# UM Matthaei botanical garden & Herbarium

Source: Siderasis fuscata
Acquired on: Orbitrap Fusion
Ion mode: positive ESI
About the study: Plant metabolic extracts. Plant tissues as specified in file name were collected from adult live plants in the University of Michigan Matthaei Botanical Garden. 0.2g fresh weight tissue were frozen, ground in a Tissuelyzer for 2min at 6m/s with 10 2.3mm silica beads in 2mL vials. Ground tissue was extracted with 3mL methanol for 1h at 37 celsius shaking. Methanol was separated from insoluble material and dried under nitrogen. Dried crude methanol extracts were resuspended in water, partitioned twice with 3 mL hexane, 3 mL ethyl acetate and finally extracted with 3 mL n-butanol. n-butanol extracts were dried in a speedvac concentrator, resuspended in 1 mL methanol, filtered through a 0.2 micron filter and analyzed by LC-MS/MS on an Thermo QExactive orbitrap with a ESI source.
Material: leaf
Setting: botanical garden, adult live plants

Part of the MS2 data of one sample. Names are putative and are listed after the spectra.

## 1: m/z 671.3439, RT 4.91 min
671.3434 100 C38H47N4O7+ precursor
275.1750 58 C16H23N2O2+
204.1017 56 C12H14NO2+
525.3076 37 C29H41N4O5+
305.1859 32 C17H25N2O3+
234.1121 19 C13H16NO3+
147.0437 14 C9H7O2+
507.2968 14 C29H39N4O4+
495.2913 13 C34H39O3+
177.0547 10 C10H9O3+
## 2: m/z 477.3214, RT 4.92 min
301.1795 100 C19H25O3+
249.1478 28 C15H21O3+
113.0963 28 C7H13O+
441.3002 27 C28H41O4+ (2 H2O lost)
459.3097 26 C28H43O5+ (H2O lost)
329.2113 23 C21H29O3+
211.1689 17 C13H23O2+
95.0857 11 C7H11+
157.1221 10 C9H17O2+
283.1694 9
## 3: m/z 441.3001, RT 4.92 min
441.2985 100 C28H41O4+ precursor
193.1586 17 C13H21O+
329.2108 17 C21H29O3+
423.2898 16 C28H39O3+ (H2O lost)
301.1798 12 C19H25O3+
113.0963 12 C7H13O+
127.1117 8 C8H15O+
299.1634 8 C19H23O3+
249.1478 7 C15H21O3+
173.1317 7 C13H17+
## 4: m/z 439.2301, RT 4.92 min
439.2298 100 C21H36NaO8+ precursor
203.0524 17 C6H12NaO6+
261.1822 12 C15H26NaO2+
191.1041 8 C10H16NaO2+
259.1661 5 C15H24NaO2+
201.0363 2 C6H10NaO6+
337.0837 1
277.1447 1
313.9495 1
## 5: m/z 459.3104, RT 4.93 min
459.3098 100 C28H43O5+ precursor
441.2993 56 C28H41O4+ (H2O lost)
301.1789 34 C19H25O3+
249.1481 25 C15H21O3+
423.2903 21 C28H39O3+ (2 H2O lost)
283.1691 15 C19H23O2+
371.2217 14 C23H31O4+ (C5H12O lost)
179.1434 12 C12H19O+
113.0963 12 C7H13O+
211.1693 11

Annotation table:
1 (671.3439): Likely formula C38H46N4O7 ([M+H]+, ion C38H47N4O7+).
Candidates for C38H46N4O7 [M+H]+, with the chance of each: COc1cc(C=CC(=O)NCCCN(CCCCNCCCNC(=O)C=Cc2ccc(O)cc2)C(=O)C=Cc2ccc(O)cc2)ccc1O (in silico) 9%; COc1cc(C=CC(=O)N(CCCCNCCCNC(=O)C=Cc2ccc(O)cc2)CCCNC(=O)C=Cc2ccc(O)cc2)ccc1O (in silico) 6%; not listed 85%
2 (477.3214): The ion is C28H45O6+. Likely class: Steroids and steroid derivatives.
3 (441.3001): The ion is C28H41O4+.
4 (439.2301): Likely formula C21H36O8 ([M+Na]+, ion C21H36NaO8+). Likely class: Prenol lipids.
5 (459.3104): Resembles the [M+H-2H2O]+ spectrum of Ecdysterone (CC(C)(O)CCC(O)C(C)(O)C1CCC2(O)C3=C(CCC12C)C1(C)CC(O)C(O)CC1C(=O)C3, m/z 445.2949); the precursor differs by +CH2. 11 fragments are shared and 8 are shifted. That gives C28H43O5+. The formula is firmer than the structure. May be an in-source fragment of 2.
